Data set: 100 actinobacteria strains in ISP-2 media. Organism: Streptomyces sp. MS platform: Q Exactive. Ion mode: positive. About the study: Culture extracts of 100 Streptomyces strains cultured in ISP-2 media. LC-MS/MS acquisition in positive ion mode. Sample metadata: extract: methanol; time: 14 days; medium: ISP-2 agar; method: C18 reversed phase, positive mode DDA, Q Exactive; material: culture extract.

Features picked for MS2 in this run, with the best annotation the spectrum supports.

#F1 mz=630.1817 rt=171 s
141.0181 10 C6H5O4+
257.1383 6 C13H21O5+
261.0908 7 C18H13O2+
275.1064 5 C19H15O2+
275.1486 6 C13H23O6+
277.0857 16 C18H13O3+
279.1013 13 C18H15O3+
285.0907 24 C20H13O2+
289.0857 100 C19H13O3+
290.0889 11
303.1014 12 C20H15O3+
321.1118 26 C20H17O4+
419.1123 8 C24H19O7+
465.1179 7 C25H21O9+
-> C30H32NO14+; most likely C30H28O14 as [M+NH4]+. No structure assigned.

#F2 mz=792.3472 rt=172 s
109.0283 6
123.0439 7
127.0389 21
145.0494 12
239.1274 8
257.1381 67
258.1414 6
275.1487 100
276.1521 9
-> Unassigned.

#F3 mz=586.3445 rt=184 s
100.0392 8 C4H6NO2+
154.0862 6 C8H12NO2+
165.1022 5 C9H13N2O+
166.0862 11 C9H12NO2+
168.1017 11 C9H14NO2+
184.0967 7 C9H14NO3+
186.1124 100 C9H16NO3+
201.1232 98 C9H17N2O3+
202.1265 8
283.1287 16 C13H19N2O5+
284.1325 6
386.2282 27 C18H32N3O6+
401.2393 41 C18H33N4O6+
402.2430 6
-> C27H48N5O9+; most likely C27H47N5O9 as [M+H]+. No structure assigned. Class: Macrolactams.
Possible structures for C27H47N5O9 [M+H]+ (probability): O=C1CCC(=O)OCCCCCNC(=O)CCC(=O)N(O)CCCCCNC(=O)CCC(=O)N(O)CCCCCN1 (in silico): 0.13; O=C1CCCCCCN(O)C(=O)CCC(=O)NCCCCCN(O)C(=O)CCC(=O)NCCCCCN(O)C(=O)C1 (in silico): 0.03; none of these: 0.84

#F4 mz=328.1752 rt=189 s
166.1225 7 C10H16NO+
212.1279 100 C11H18NO3+
213.1312 7
282.1697 13 C15H24NO4+ (CH2O2 lost)
328.1751 35 precursor
-> C16H26NO6+; most likely C16H25NO6 as [M+H]+. No structure assigned.

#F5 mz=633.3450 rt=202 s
201.1232 19 C9H17N2O3+
215.1026 100 C9H15N2O4+
216.1062 6
219.1338 13 C9H19N2O4+
419.2497 13 C18H35N4O7+
-> C27H49N6O11+; most likely C27H48N6O11 as [M+H]+. No structure assigned. Class: Fatty Acyls.
Possible structures for C27H48N6O11 [M+H]+ (probability): O=C(O)CCC(=O)NCCCCCN(O)C(=O)CCC(=O)NCCCCCN(O)C(=O)CCC(=O)NCCCCC[N+](=O)[O-] (in silico): 0.14; CC(=O)N(O)CCCNC(=O)CCC(=O)N(O)CCCCCNC(=O)CCC(=O)N(O)CCCCCNC(=O)CCC(=O)O (in silico): 0.03; none of these: 0.83

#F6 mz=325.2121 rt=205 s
109.0759 1 C6H9N2+
120.0806 1 C8H10N+
123.0802 1 C8H11O+
154.0736 15 C7H10N2O2+•
166.0859 1 C9H12NO2+
182.1175 1 C10H16NO2+
210.1361 8 C11H18N2O2+•
211.1433 1 C11H19N2O2+
279.2066 3 C16H27N2O2+ (CH2O2 lost)
325.2120 100 precursor
-> Ion formula C17H29N2O4+; adduct and structure open. Class: Carboxylic acids and derivatives.

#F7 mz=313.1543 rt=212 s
196.1119 36 C14H14N+
198.1276 5 C14H16N+
208.1120 6 C15H14N+
212.1068 9 C14H14NO+
225.1385 40 C15H17N2+ (C3H4O3 lost)
236.1069 19 C16H14NO+ (C2H7NO2 lost)
250.1226 4 C17H16NO+ (CH5NO2 lost)
253.1334 4 C16H17N2O+ (C2H4O2 lost)
254.1174 100 C16H16NO2+ (C2H5NO lost)
255.1209 10
267.1490 28 C17H19N2O+ (CH2O2 lost)
-> C18H21N2O3+; most likely C18H20N2O3 as [M+H]+. No structure assigned.
Possible structures for C18H20N2O3 [M+H]+ (probability): C=C(C)C=Cc1cccc2c(CC(NC(C)=O)C(=O)O)c[nH]c12 (in silico): 0.16; none of these: 0.84

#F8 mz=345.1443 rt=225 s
187.0627 5
210.0912 31 C14H12NO+
212.1068 5 C14H14NO+
222.0913 11 C15H12NO+
224.1069 7 C15H14NO+
228.1018 26 C14H14NO2+
239.1177 69 C15H15N2O+
240.1212 5
250.0861 15 C16H12NO2+ (C2H9NO3 lost)
257.1282 30 C15H17N2O2+ (C3H4O3 lost)
267.1127 5 C16H15N2O2+ (C2H6O3 lost)
268.0967 100 C16H14NO3+ (C2H7NO2 lost)
269.1001 9
281.1283 35 C17H17N2O2+ (CH2O2 + H2O lost)
285.1231 54 C16H17N2O3+ (C2H4O2 lost)
286.1072 71 C16H16NO4+ (C2H5NO lost)
287.1107 7
299.1388 46 C17H19N2O3+ (CH2O2 lost)
300.1417 5
303.1338 8 C16H19N2O4+ (C2H2O lost)
309.1231 5 C18H17N2O3+ (2 H2O lost)
327.1337 12 C18H19N2O4+ (H2O lost)
-> C18H21N2O5+; most likely C18H20N2O5 as [M+H]+. No structure assigned.

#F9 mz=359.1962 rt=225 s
109.0760 1 C6H9N2+
115.0752 1 C6H11O2+
123.0802 1 C8H11O+
153.0661 1 C7H9N2O2+
154.0736 12 C7H10N2O2+•
155.0770 1
169.0858 1 C9H13O3+
184.1332 1 C10H18NO2+
210.1361 5 C11H18N2O2+•
211.1436 1 C11H19N2O2+
244.1002 1
244.1204 7 C14H16N2O2+•
245.1240 1
313.1906 5 C19H25N2O2+ (CH2O2 lost)
359.1964 100 precursor
-> C20H27N2O4+; most likely C20H26N2O4 as [M+H]+. No structure assigned.

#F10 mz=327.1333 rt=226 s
115.0753 4 C6H11O2+
123.0800 5 C8H11O+
165.1020 4 C9H13N2O+
168.1019 6 C9H14NO2+
210.0912 33 C14H12NO+
222.0914 12 C15H12NO+
224.1069 8 C15H14NO+
239.1177 67 C15H15N2O+ (C3H4O3 lost)
240.1206 6
250.0860 10 C16H12NO2+ (C2H7NO2 lost)
267.1127 5 C16H15N2O2+ (C2H4O2 lost)
268.0967 100 C16H14NO3+ (C2H5NO lost)
269.0997 15
281.1283 34 C17H17N2O2+ (CH2O2 lost)
282.1314 5
285.1231 55 C16H17N2O3+ (C2H2O lost)
286.1266 5
309.1240 5 C18H17N2O3+ (H2O lost)
327.1328 16 precursor
-> Best ion formula, uncertain: C18H19N2O4+.

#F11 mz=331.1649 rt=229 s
143.0730 4
196.1120 17 C14H14N+
200.0705 9 C12H10NO2+
214.1226 21 C14H16NO+
225.1387 16 C15H17N2+
236.1070 8 C16H14NO+ (C2H9NO3 lost)
243.1492 23 C15H19N2O+ (C3H4O3 lost)
254.1175 57 C16H16NO2+ (C2H7NO2 lost)
255.1210 7
259.1077 100 C14H15N2O3+ (C4H8O lost)
260.1111 10
267.1490 20 C17H19N2O+ (CH2O2 + H2O lost)
271.1442 12 C16H19N2O2+ (C2H4O2 lost)
272.1281 64 C16H18NO3+ (C2H5NO lost)
273.1316 8
285.1597 29 C17H21N2O2+ (CH2O2 lost)
289.1543 10 C16H21N2O3+ (C2H2O lost)
313.1546 91 C18H21N2O3+ (H2O lost)
314.1578 12
331.1656 4 precursor
-> C18H23N2O4+; most likely C18H22N2O4 as [M+H]+. No structure assigned.

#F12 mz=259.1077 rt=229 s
130.0652 2 C9H8N+
143.0730 30 C10H9N+•
156.0809 18 C11H10N+
171.0916 3 C11H11N2+ (C3H4O3 lost)
198.0915 1 C13H12NO+ (CH3NO2 lost)
200.0705 14 C12H10NO2+ (C2H5NO lost)
213.1023 2 C13H13N2O+ (CH2O2 lost)
215.1180 5 C13H15N2O+ (CO2 lost)
217.0972 13 C12H13N2O2+ (C2H2O lost)
218.1175 3
241.0970 3 C14H13N2O2+ (H2O lost)
259.1077 100 precursor
-> Ion formula C14H15N2O3+; adduct and structure open. Class: Carboxylic acids and derivatives.

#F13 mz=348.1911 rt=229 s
254.1176 10 C16H16NO2+ (C2H10N2O2 lost)
259.1078 100 C14H15N2O3+ (C4H11NO lost)
260.1112 7
267.1490 5 C17H19N2O+ (CH7NO3 lost)
272.1281 9 C16H18NO3+ (C2H8N2O lost)
285.1596 4 C17H21N2O2+ (CH5NO2 lost)
313.1546 21 C18H21N2O3+ (H2O + NH3 lost)
-> Ion formula C18H26N3O4+; adduct and structure open. Another ion of the same compound would help confirm this.

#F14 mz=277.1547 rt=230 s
106.0651 8 C7H8N+
162.1277 100 C11H16N+
163.1310 6
172.1121 5 C12H14N+
188.1069 15 C12H14NO+ (C3H7NO2 lost)
204.1383 19 C13H18NO+ (C2H3NO2 lost)
214.1225 32 C14H16NO+ (CH5NO2 lost)
218.1176 18 C13H16NO2+ (C2H5NO lost)
231.1492 6 C14H19N2O+ (CH2O2 lost)
242.1175 10 C15H16NO2+ (H2O + NH3 lost)
260.1281 70 C15H18NO3+ (NH3 lost)
261.1315 7
-> C15H21N2O3+; most likely C15H20N2O3 as [M+H]+. No structure assigned.

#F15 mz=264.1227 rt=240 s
131.0491 7 C9H7O+
162.0913 21 C10H12NO+
208.0967 16 C11H14NO3+ (C3H4O lost)
218.1175 100 C13H16NO2+ (CH2O2 lost)
219.1209 6
264.1229 90 precursor
-> C14H18NO4+; most likely C14H17NO4 as [M+H]+. No structure assigned.
Possible structures for C14H17NO4 [M+H]+ (probability): O=C(O)C1CCCN1C(Cc1ccccc1)C(=O)O: 0.20; none of these: 0.80

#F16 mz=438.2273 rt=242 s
107.0855 39 C8H11+
109.0648 14 C7H9O+
115.0749 14 C6H11O2+
119.0854 11 C9H11+
123.0803 14 C8H11O+
131.0852 14 C10H11+
159.0805 11 C11H11O+
159.1168 90 C12H15+
161.1321 11 C12H17+
163.0389 12 C9H7O3+
172.0881 25 C12H12O+•
185.0595 15 C12H9O2+
187.1117 83 C13H15O+
217.0857 13 C13H13O3+
282.1122 12 C17H16NO3+
302.1378 18 C17H20NO4+
306.1340 11 C16H20NO5+
314.1385 13 C18H20NO4+
378.2067 17 C24H28NO3+ (C2H4O2 lost)
388.1903 18 C25H26NO3+ (CH6O2 lost)
420.2167 55 C26H30NO4+ (H2O lost)
438.2275 100 precursor
-> Ion formula C26H32NO5+; adduct and structure open.

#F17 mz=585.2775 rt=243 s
444.1989 4 C22H31NNaO7+
492.2354 20
493.2394 5
494.2507 7
506.2510 29 C28H37NNaO6+ (CH5NO3 lost)
507.2542 6
524.2615 100 C28H39NNaO7+ (CH3NO2 lost)
525.2649 20
541.2878 6 C28H42N2NaO7+ (CO2 lost)
585.2781 19 precursor
-> C29H42N2NaO9+; most likely C29H42N2O9 as [M+Na]+. No structure assigned.

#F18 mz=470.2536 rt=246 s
107.0855 41 C8H11+
131.0854 14 C10H11+
133.1011 10 C10H13+
159.1169 100 C12H15+
161.1324 13 C12H17+
169.1011 11 C13H13+
172.0882 30 C12H12O+•
185.0598 19 C12H9O2+
187.1117 84 C13H15O+
204.1380 9 C13H18NO+
217.0859 12 C13H13O3+
254.1175 10 C16H16NO2+
282.1124 8 C17H16NO3+
302.1383 17 C17H20NO4+
312.1236 9 C18H18NO4+
314.1388 14 C18H20NO4+
354.1692 8 C21H24NO4+
378.2065 14 C24H28NO3+ (C3H8O3 lost)
388.1904 18 C25H26NO3+ (C2H10O3 lost)
420.2168 48 C26H30NO4+ (CH6O2 lost)
421.2198 10
438.2273 38 C26H32NO5+ (CH4O lost)
-> Ion formula C27H36NO6+; adduct and structure open.

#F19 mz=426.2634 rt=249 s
105.0699 11 C8H9+
107.0855 100 C8H11+
108.0887 4
119.0855 18 C9H11+
131.0490 5 C9H7O+
131.0856 9 C10H11+
133.1011 20 C10H13+
135.1166 5 C10H15+
147.1169 6 C11H15+
161.0961 13 C11H13O+
161.1324 58 C12H17+
171.1164 6 C13H15+
188.1069 31 C12H14NO+
189.1273 79 C13H17O+
190.1308 6
220.1330 4 C13H18NO2+
330.2061 4 C20H28NO3+ (C6H8O lost)
376.2268 8 C25H30NO2+ (CH6O2 lost)
426.2643 9 precursor
-> Ion formula C26H36NO4+; adduct and structure open.

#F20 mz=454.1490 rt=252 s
141.0181 19 C6H5O4+
261.0909 24 C18H13O2+
275.1064 7 C19H15O2+
277.0858 26 C18H13O3+
279.1014 14 C18H15O3+
285.0908 29 C20H13O2+
289.0856 100 C19H13O3+
290.0890 12
303.1013 11 C20H15O3+
321.1119 15 C20H17O4+
419.1122 6 C24H19O7+ (H2O + NH3 lost)
-> C24H24NO8+; most likely C24H20O8 as [M+NH4]+. No structure assigned.
Possible structures for C24H20O8 [M+NH4]+ (probability): Terfestatin C, O=C(O)C1=CC(O)C(O)C(Oc2c(-c3ccccc3)cc(O)c(-c3ccccc3)c2O)O1: 0.08; O=C(O)C1=CC(O)C(O)C(Oc2cc(-c3ccccc3)c(O)c(O)c2-c2ccccc2)O1 (in silico): 0.04; none of these: 0.88
